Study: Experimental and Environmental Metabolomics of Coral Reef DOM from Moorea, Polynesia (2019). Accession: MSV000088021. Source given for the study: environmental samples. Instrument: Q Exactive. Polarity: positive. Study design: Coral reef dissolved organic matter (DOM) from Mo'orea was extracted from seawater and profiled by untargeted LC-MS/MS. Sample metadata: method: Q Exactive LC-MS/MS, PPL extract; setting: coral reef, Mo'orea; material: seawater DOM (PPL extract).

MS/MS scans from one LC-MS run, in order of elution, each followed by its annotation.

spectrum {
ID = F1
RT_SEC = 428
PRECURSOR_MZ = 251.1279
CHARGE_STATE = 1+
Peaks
123.044		14 = C7H7O2+
125.060		18 = C7H9O2+
159.117		11 = C12H15+ (loss of C2H4O4)
167.070		23 = C9H11O3+ (loss of C5H8O)
187.148		9
205.122		10 = C13H17O2+ (loss of CH2O2)
223.133		100 = C13H19O3+ (loss of CO)
233.118		11 = C14H17O3+ (loss of H2O)
233.154		21
251.128		20 = C14H19O4+ (precursor)
}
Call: Ion formula C14H19O4+; adduct and structure open. May be an in-source fragment.

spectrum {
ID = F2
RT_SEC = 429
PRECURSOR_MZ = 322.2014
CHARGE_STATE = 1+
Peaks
121.065		15 = C8H9O+
124.076		8 = C7H10NO+
138.091		4 = C8H12NO+
192.138		3 = C12H18NO+
220.133		6 = C13H18NO2+
238.144		3 = C13H20NO3+ (loss of C5H8O)
286.180		4 = C18H24NO2+ (loss of 2 H2O)
304.191		27 = C18H26NO3+ (loss of H2O)
305.138		4
322.202		100 = C18H28NO4+ (precursor)
}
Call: Ion formula C18H28NO4+; adduct and structure open.

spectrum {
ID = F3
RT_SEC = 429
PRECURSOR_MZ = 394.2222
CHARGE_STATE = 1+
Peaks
85.029		16 = C4H5O2+
135.080		100 = C9H11O+
233.117		12 = C14H17O3+
335.149		12 = C18H23O6+ (loss of C3H9N)
341.176		11 = C21H25O4+ (loss of 2 H2O + NH3)
359.149		14
359.186		17 = C21H27O5+ (loss of H2O + NH3)
377.159		18
377.197		15
394.228		12
}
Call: Ion C21H32NO6+, likely [M+NH4]+ of C21H28O6; structure open.

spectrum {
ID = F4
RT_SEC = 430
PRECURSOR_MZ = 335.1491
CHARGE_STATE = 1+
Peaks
81.070		54 = C6H9+
95.086		57 = C7H11+
221.154		81 = C14H21O2+
235.096		94 = C13H15O4+
271.170		53
275.128		56 = C16H19O4+ (loss of C2H4O2)
277.987		72
317.138		59 = C18H21O5+ (loss of H2O)
317.176		92
335.148		100 = C18H23O6+ (precursor)
}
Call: Ion formula C18H23O6+; adduct and structure open.

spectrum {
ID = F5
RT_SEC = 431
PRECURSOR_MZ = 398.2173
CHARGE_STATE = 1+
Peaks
87.044		19 = C4H7O2+
89.060		36 = C4H9O2+
99.044		100 = C5H7O2+
133.086		26 = C6H13O3+
299.164		27 = C19H23O3+ (loss of CH9NO4)
317.175		41 = C19H25O4+ (loss of CH7NO3)
335.186		26 = C19H27O5+ (loss of CH5NO2)
345.170		47 = C20H25O5+ (loss of 2 H2O + NH3)
363.181		76 = C20H27O6+ (loss of H2O + NH3)
381.191		36 = C20H29O7+ (loss of NH3)
}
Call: Ion C20H32NO7+, likely [M+NH4]+ of C20H28O7; structure open.

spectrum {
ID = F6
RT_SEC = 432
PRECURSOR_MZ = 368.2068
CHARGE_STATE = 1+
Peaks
101.060		100 = C5H9O2+
259.170		3
269.154		3
287.164		25 = C18H23O3+ (loss of CH7NO3)
305.175		6 = C18H25O4+ (loss of CH5NO2)
315.160		6 = C19H23O4+ (loss of 2 H2O + NH3)
333.170		25 = C19H25O5+ (loss of H2O + NH3)
351.144		3
351.181		8 = C19H27O6+ (loss of NH3)
368.209		6 = C19H30NO6+ (precursor)
}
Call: Ion C19H30NO6+, likely [M+NH4]+ of C19H26O6; structure open.

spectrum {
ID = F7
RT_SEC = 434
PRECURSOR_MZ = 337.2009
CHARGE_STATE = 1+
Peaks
97.028		37 = C5H5O2+
151.075		38 = C9H11O2+
175.112		11 = C12H15O+
189.128		15 = C13H17O+
207.138		20 = C13H19O2+
235.133		100 = C14H19O3+
305.175		11 = C18H25O4+ (loss of CH4O)
319.154		14
319.190		11 = C19H27O4+ (loss of H2O)
337.201		95 = C19H29O5+ (precursor)
}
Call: Ion formula C19H29O5+; adduct and structure open.

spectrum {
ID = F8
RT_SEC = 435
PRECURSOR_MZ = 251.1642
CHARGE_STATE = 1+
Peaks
79.054		22 = C6H7+
81.070		45 = C6H9+
95.086		43 = C7H11+
107.086		22 = C8H11+
125.060		25 = C7H9O2+
187.148		25 = C14H19+ (loss of CH2O2 + H2O)
207.138		22 = C13H19O2+ (loss of C2H4O)
215.143		45 = C15H19O+ (loss of 2 H2O)
233.154		100 = C15H21O2+ (loss of H2O)
251.164		54 = C15H23O3+ (precursor)
}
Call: Ion formula C15H23O3+; adduct and structure open.

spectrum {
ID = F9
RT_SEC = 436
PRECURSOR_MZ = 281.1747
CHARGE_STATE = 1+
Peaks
119.086		35 = C9H11+
133.101		27 = C10H13+
147.117		23 = C11H15+
175.148		35 = C13H19+
185.132		29 = C14H17+ (loss of C2H8O4)
203.143		36 = C14H19O+ (loss of C2H6O3)
231.138		24 = C15H19O2+ (loss of CH6O2)
245.154		20 = C16H21O2+ (loss of 2 H2O)
263.164		47 = C16H23O3+ (loss of H2O)
281.175		100 = C16H25O4+ (precursor)
}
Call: Ion formula C16H25O4+; adduct and structure open.

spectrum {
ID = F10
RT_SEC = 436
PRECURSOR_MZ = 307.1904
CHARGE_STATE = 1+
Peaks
109.065		21 = C7H9O+
123.080		22 = C8H11O+
145.101		23 = C11H13+
151.076		100 = C9H11O2+
189.127		34 = C13H17O+
207.138		47 = C13H19O2+
222.157		21
271.169		25 = C18H23O2+ (loss of 2 H2O)
289.180		37 = C18H25O3+ (loss of H2O)
307.190		53 = C18H27O4+ (precursor)
}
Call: Ion formula C18H27O4+; adduct and structure open.

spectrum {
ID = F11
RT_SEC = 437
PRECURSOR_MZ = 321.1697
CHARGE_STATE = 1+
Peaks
95.086		31 = C7H11+
107.085		30 = C8H11+
109.065		79 = C7H9O+
175.112		30 = C12H15O+
235.133		31 = C14H19O3+ (loss of C4H6O2)
257.154		46 = C17H21O2+ (loss of CH2O2 + H2O)
275.164		41 = C17H23O3+ (loss of CH2O2)
285.149		40 = C18H21O3+ (loss of 2 H2O)
303.159		75 = C18H23O4+ (loss of H2O)
321.169		100 = C18H25O5+ (precursor)
}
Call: Ion formula C18H25O5+; adduct and structure open.

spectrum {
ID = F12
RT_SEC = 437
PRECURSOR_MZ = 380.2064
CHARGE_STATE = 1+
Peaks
271.169		23 = C18H23O2+
281.154		21 = C19H21O2+ (loss of CH9NO4)
299.164		46 = C19H23O3+ (loss of CH7NO3)
303.159		19 = C18H23O4+ (loss of C2H7NO2)
317.175		55 = C19H25O4+ (loss of CH5NO2)
327.159		46 = C20H23O4+ (loss of 2 H2O + NH3)
345.170		100 = C20H25O5+ (loss of H2O + NH3)
363.142		20
363.181		100 = C20H27O6+ (loss of NH3)
380.209		26 = C20H30NO6+ (precursor)
}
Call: Ion C20H30NO6+, likely [M+NH4]+ of C20H26O6; structure open.

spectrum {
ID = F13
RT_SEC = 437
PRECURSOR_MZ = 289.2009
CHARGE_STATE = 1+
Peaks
79.054		14 = C6H7+
81.070		14 = C6H9+
95.085		19 = C7H11+
119.085		13 = C9H11+
129.055		17 = C6H9O3+
155.107		15 = C9H15O2+
175.148		18 = C13H19+
193.159		84 = C13H21O+ (loss of C2H8O4)
221.154		100 = C14H21O2+ (loss of CH8O3)
239.164		32 = C14H23O3+ (loss of CH6O2)
}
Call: Ion C15H29O5+, likely [M+H]+ of C15H28O5; structure open.

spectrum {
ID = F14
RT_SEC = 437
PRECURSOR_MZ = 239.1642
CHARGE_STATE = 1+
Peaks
95.086		35 = C7H11+
97.065		33 = C6H9O+
105.034		59 = C7H5O+
119.085		30 = C9H11+
123.080		28 = C8H11O+
137.096		29 = C9H13O+
163.075		49
193.159		100 = C13H21O+ (loss of CH2O2)
221.154		95 = C14H21O2+ (loss of H2O)
239.164		57 = C14H23O3+ (precursor)
}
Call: Ion formula C14H23O3+; adduct and structure open.

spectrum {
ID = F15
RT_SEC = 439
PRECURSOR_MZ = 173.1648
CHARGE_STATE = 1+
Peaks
100.076		3
100.112		3
117.102		18 = C5H13N2O+ (loss of C4H8)
130.159		100 = C8H20N+ (loss of HNCO)
131.086		3
145.101		5
156.138		14 = C9H18NO+ (loss of NH3)
173.165		79 = C9H21N2O+ (precursor)
}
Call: Ion C9H21N2O+, likely [M+H]+ of C9H20N2O; structure open.
Candidates for C9H20N2O [M+H]+, with the chance of each: 1,1-dibutylurea, CCCCN(CCCC)C(N)=O 46%; something else 54%

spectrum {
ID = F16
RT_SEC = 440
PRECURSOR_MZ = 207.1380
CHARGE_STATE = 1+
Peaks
107.086		35 = C8H11+
109.101		49 = C8H13+ (loss of C5H6O2)
119.086		33 = C9H11+ (loss of C4H8O2)
121.101		28 = C9H13+ (loss of C4H6O2)
147.117		65 = C11H15+ (loss of C2H4O2)
149.096		42 = C10H13O+ (loss of C3H6O)
151.075		63 = C9H11O2+ (loss of C4H8)
165.127		52 = C11H17O+ (loss of C2H2O)
189.127		71 = C13H17O+ (loss of H2O)
207.138		100 = C13H19O2+ (precursor)
}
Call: Ion formula C13H19O2+; adduct and structure open.

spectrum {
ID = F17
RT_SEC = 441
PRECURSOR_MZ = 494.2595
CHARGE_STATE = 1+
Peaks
87.044		44 = C4H7O2+
95.086		17 = C7H11+
155.070		100 = C8H11O3+
173.081		33 = C8H13O4+
191.091		20 = C8H15O5+
259.117		58 = C12H19O6+
277.129		32 = C12H21O7+
413.189		20
459.196		28
477.218		18
}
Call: Ion C22H40NO11+, likely [M+NH4]+ of C22H36O11; structure open.
Candidates for C22H36O11 [M+NH4]+, with the chance of each: CCOC(=O)CC(C)OC(=O)CC(C)OC(=O)CC(C)OC(=O)CC(C)OC(=O)CC(C)O (in silico) 13%; something else 87%

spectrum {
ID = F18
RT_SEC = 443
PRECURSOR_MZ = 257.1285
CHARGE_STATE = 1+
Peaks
184.112		9 = C13H14N+ (loss of C2H3NO2)
200.094		13 = C12H12N2O+•
201.139		10 = C13H17N2+ (loss of C2O2)
212.107		22 = C14H14NO+ (loss of CH3NO)
228.089		42 = C13H12N2O2+•
229.098		41 = C13H13N2O2+ (loss of C2H4)
229.134		66 = C14H17N2O+ (loss of CO)
241.097		11 = C14H13N2O2+ (loss of CH4)
242.105		60 = C14H14N2O2+•
257.129		100 = C15H17N2O2+ (precursor)
}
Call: Ion formula C15H17N2O2+; adduct and structure open.

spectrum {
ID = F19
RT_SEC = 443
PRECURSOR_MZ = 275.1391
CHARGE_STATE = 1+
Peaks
111.044		7 = C6H7O2+
138.055		40 = C7H8NO2+
138.091		21 = C8H12NO+
140.071		13 = C7H10NO2+
202.086		10 = C12H12NO2+ (loss of C3H7NO)
229.135		27
230.118		22 = C14H16NO2+ (loss of CH3NO)
247.181		22
258.113		100 = C15H16NO3+ (loss of NH3)
275.138		26 = C15H19N2O3+ (precursor)
}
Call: Ion C15H19N2O3+, likely [M+H]+ of C15H18N2O3; structure open.

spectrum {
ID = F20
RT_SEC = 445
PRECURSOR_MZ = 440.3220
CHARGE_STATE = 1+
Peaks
97.065		25 = C6H9O+
115.075		100 = C6H11O2+
117.091		52 = C6H13O2+
136.112		14
175.133		18 = C9H19O3+
341.175		10
359.186		17
387.177		18
405.192		27
423.204		12
}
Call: Ion C21H46NO8+, likely [M+NH4]+ of C21H42O8; structure open.

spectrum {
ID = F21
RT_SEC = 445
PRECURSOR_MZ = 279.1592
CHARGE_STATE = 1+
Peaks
149.023		24 = C8H5O3+
165.070		100 = C13H9+
201.028		14
201.127		11 = C14H17O+ (loss of C2H6O3)
219.138		12 = C14H19O2+ (loss of C2H4O2)
233.154		14 = C15H21O2+ (loss of CH2O2)
241.101		23
242.109		26
261.148		22 = C16H21O3+ (loss of H2O)
279.158		36 = C16H23O4+ (precursor)
}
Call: Ion formula C16H23O4+; adduct and structure open.

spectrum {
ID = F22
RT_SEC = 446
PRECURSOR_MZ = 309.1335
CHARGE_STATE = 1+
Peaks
195.102		44 = C11H15O3+
197.081		59 = C10H13O4+
199.075		42 = C13H11O2+
217.086		49 = C13H13O3+ (loss of C3H8O3)
227.070		26 = C14H11O3+ (loss of C2H10O3)
231.102		100 = C14H15O3+ (loss of C2H6O3)
259.097		43 = C15H15O4+ (loss of CH6O2)
263.128		49 = C15H19O4+ (loss of CH2O2)
291.123		57 = C16H19O5+ (loss of H2O)
291.196		26
}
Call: Ion C16H21O6+, likely [M+H]+ of C16H20O6; structure open.

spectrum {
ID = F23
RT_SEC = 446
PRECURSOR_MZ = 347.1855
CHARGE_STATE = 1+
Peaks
95.086		22 = C7H11+
131.086		22 = C10H11+
145.101		22 = C11H13+
211.148		24 = C16H19+
273.185		26 = C18H25O2+ (loss of C2H2O3)
283.169		35 = C19H23O2+ (loss of CH2O2 + H2O)
301.180		30 = C19H25O3+ (loss of CH2O2)
311.165		28 = C20H23O3+ (loss of 2 H2O)
329.175		55 = C20H25O4+ (loss of H2O)
347.185		100 = C20H27O5+ (precursor)
}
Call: Ion formula C20H27O5+; adduct and structure open.

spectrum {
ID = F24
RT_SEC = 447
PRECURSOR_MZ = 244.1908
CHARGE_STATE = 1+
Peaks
81.070		9 = C6H9+
83.086		7 = C6H11+
95.085		7 = C7H11+
107.085		6 = C8H11+
121.101		6 = C9H13+
163.148		15 = C12H19+ (loss of CH7NO3)
180.175		31 = C12H22N+ (loss of CH2O2 + H2O)
181.159		6 = C12H21O+ (loss of CH5NO2)
208.169		15 = C13H22NO+ (loss of 2 H2O)
226.180		100 = C13H24NO2+ (loss of H2O)
}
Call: Ion C13H26NO3+, likely [M+H]+ of C13H25NO3; structure open.
Candidates for C13H25NO3 [M+H]+, with the chance of each: 13-amino-13-oxotridecanoic acid, NC(=O)CCCCCCCCCCCC(=O)O (in silico) 21%; something else 79%

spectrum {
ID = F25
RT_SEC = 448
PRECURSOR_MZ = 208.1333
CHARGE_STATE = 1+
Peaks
84.960		3
100.076		10 = C5H10NO+
135.044		77 = C8H7O2+ (loss of C4H11N)
208.133		100 = C12H18NO2+ (precursor)
}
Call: Ion formula C12H18NO2+; adduct and structure open. Class: Benzene and substituted derivatives.

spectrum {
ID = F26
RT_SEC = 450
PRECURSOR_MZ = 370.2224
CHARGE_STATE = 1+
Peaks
205.122		12 = C13H17O2+
233.117		16
251.128		9 = C14H19O4+
271.169		10 = C18H23O2+ (loss of CH9NO4)
289.180		14 = C18H25O3+ (loss of CH7NO3)
307.190		14 = C18H27O4+ (loss of CH5NO2)
317.175		15 = C19H25O4+ (loss of 2 H2O + NH3)
335.149		9
335.185		100 = C19H27O5+ (loss of H2O + NH3)
353.196		19 = C19H29O6+ (loss of NH3)
}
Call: Ion C19H32NO6+, likely [M+NH4]+ of C19H28O6; structure open.

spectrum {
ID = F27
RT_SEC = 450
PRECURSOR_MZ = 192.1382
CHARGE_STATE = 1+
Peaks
91.054		3
100.076		15 = C5H10NO+ from *C(=O)N(CC)CC
109.065		2
119.049		81 = C8H7O+ from *C(=O)c1cccc(C)c1
192.138		100 = C12H18NO+ (precursor)
}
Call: Best structure, with high confidence: DEET, CCN(CC)C(=O)c1cccc(C)c1 (C12H17NO, [M+H]+).
Candidates for C12H17NO [M+H]+, with the chance of each: DEET, CCN(CC)C(=O)c1cccc(C)c1 94%; something else 6%

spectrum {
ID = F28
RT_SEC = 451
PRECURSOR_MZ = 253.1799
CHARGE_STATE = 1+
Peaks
119.086		43 = C9H11+
133.101		42 = C10H13+
143.086		28
147.117		40 = C11H15+
157.101		43 = C12H13+ (loss of C3H12O3)
159.117		100 = C12H15+ (loss of C3H10O3)
173.133		92 = C13H17+ (loss of C2H8O3)
199.148		59 = C15H19+ (loss of 3 H2O)
217.159		53 = C15H21O+ (loss of 2 H2O)
235.170		50 = C15H23O2+ (loss of H2O)
}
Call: Ion C15H25O3+, likely [M+H]+ of C15H24O3; structure open.

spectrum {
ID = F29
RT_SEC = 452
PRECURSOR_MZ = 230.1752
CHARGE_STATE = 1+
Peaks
97.065		7 = C6H9O+
107.086		8 = C8H11+
135.117		33 = C10H15+ (loss of C2H9NO3)
152.143		17 = C10H18N+ (loss of C2H6O3)
153.127		21 = C10H17O+ (loss of C2H7NO2)
163.112		6 = C11H15O+ (loss of CH9NO2)
170.154		6 = C10H20NO+ (loss of C2H4O2)
180.138		11 = C11H18NO+ (loss of CH6O2)
195.138		8 = C12H19O2+ (loss of H2O + NH3)
198.149		100 = C11H20NO2+ (loss of CH4O)
}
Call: Ion C12H24NO3+, likely [M+H]+ of C12H23NO3; structure open.

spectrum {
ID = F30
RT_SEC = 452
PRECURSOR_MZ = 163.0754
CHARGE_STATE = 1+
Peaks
91.054		3
95.049		4 = C6H7O+ (loss of C4H4O)
105.034		100 = C7H5O+ (loss of C3H6O)
107.086		7 = C8H11+ (loss of C2O2)
117.070		5 = C9H9+ (loss of CH2O2)
121.101		4
135.080		3
145.065		8 = C10H9O+ (loss of H2O)
145.101		4
163.075		53 = C10H11O2+ (precursor)
}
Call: Ion formula C10H11O2+; adduct and structure open.

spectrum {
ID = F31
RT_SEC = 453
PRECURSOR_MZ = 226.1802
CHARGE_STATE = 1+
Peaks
83.086		2
95.049		2
95.086		2
110.096		5 = C7H12N+
137.132		2
138.091		5 = C8H12NO+ (loss of C5H12O)
180.175		18 = C12H22N+ (loss of CH2O2)
198.185		3 = C12H24NO+ (loss of CO)
208.170		54 = C13H22NO+ (loss of H2O)
226.180		100 = C13H24NO2+ (precursor)
}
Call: Ion C13H24NO2+, likely [M+H]+ of C13H23NO2; structure open.

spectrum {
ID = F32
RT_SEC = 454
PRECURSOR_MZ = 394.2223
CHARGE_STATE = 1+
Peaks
119.049		73 = C8H7O+
149.060		15 = C9H9O2+
161.096		100 = C11H13O+
191.107		27 = C12H15O2+
209.117		25 = C12H17O3+
313.180		10 = C20H25O3+ (loss of CH7NO3)
341.175		10 = C21H25O4+ (loss of 2 H2O + NH3)
359.185		17 = C21H27O5+ (loss of H2O + NH3)
377.158		12
377.196		12 = C21H29O6+ (loss of NH3)
}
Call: Ion C21H32NO6+, likely [M+NH4]+ of C21H28O6; structure open.
Candidates for C21H28O6 [M+NH4]+, with the chance of each: Bisphenol A bis(2,3-dihydroxypropyl) ether, CC(C)(c1ccc(OCC(O)CO)cc1)c1ccc(OCC(O)CO)cc1 31%; CC(C)(c1ccccc1OCC(O)CO)c1ccccc1OCC(O)CO 4%; something else 65%

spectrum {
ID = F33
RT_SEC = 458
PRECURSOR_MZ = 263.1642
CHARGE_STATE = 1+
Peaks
119.086		8 = C9H11+
133.101		7 = C10H13+
147.080		12 = C10H11O+
159.117		6 = C12H15+
161.096		11 = C11H13O+
189.091		8 = C12H13O2+ (loss of C4H10O)
203.143		10 = C14H19O+ (loss of C2H4O2)
207.102		9 = C12H15O3+ (loss of C4H8)
245.154		10 = C16H21O2+ (loss of H2O)
263.164		100 = C16H23O3+ (precursor)
}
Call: Ion formula C16H23O3+; adduct and structure open.

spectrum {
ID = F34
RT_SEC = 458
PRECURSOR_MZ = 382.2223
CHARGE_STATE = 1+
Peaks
126.031		59 = C6H6O3+•
283.169		24 = C19H23O2+ (loss of CH9NO4)
301.180		56 = C19H25O3+ (loss of CH7NO3)
319.154		23 = C18H23O5+ (loss of C2H9NO)
319.191		34 = C19H27O4+ (loss of CH5NO2)
329.175		59 = C20H25O4+ (loss of 2 H2O + NH3)
347.148		28
347.186		100 = C20H27O5+ (loss of H2O + NH3)
365.159		34
365.197		58 = C20H29O6+ (loss of NH3)
}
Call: Ion C20H32NO6+, likely [M+NH4]+ of C20H28O6; structure open.

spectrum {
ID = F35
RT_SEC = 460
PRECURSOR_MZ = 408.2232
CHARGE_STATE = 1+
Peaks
83.049		100 = C5H7O+
87.044		21 = C4H7O2+
101.060		80 = C5H9O2+
105.055		5 = C4H9O3+
155.070		5 = C8H11O3+
169.086		21 = C9H13O3+
183.102		5 = C10H15O3+
187.097		17 = C9H15O4+
205.107		7 = C9H17O5+
287.149		6 = C14H23O6+
}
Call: Ion C18H34NO9+, likely [M+NH4]+ of C18H30O9; structure open. Class: Carboxylic acids and derivatives.

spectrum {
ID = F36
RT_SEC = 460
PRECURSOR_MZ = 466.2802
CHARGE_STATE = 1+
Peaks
84.045		13 = C4H6NO+
102.055		17 = C4H8NO2+
119.086		6 = C9H11+
124.076		9 = C7H10NO+
142.086		9 = C7H12NO2+
228.232		9 = C14H30NO+
234.149		11 = C14H20NO2+
431.206		9
448.270		100 = C25H38NO6+ (loss of H2O)
466.280		71 = C25H40NO7+ (precursor)
}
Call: Ion formula C25H40NO7+; adduct and structure open.

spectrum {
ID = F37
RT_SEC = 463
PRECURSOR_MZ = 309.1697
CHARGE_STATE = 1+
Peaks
83.049		100 = C5H7O+
107.086		51 = C8H11+
133.101		41 = C10H13+
245.154		93 = C16H21O2+ (loss of CH2O2 + H2O)
263.165		89 = C16H23O3+ (loss of CH2O2)
273.150		50
273.186		43
291.160		85 = C17H23O4+ (loss of H2O)
291.196		51
309.170		99 = C17H25O5+ (precursor)
}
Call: Ion formula C17H25O5+; adduct and structure open.

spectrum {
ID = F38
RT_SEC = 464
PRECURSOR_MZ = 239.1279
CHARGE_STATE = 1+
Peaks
105.034		100 = C7H5O+
117.055		25 = C5H9O3+
137.096		25 = C9H13O+
149.060		54 = C9H9O2+ (loss of C4H10O2)
163.075		43 = C10H11O2+ (loss of C3H8O2)
183.102		11 = C10H15O3+ (loss of C3H4O)
193.159		18
211.169		19
221.154		10
239.128		12 = C13H19O4+ (precursor)
}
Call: Ion C13H19O4+, likely [M+H]+ of C13H18O4; structure open.
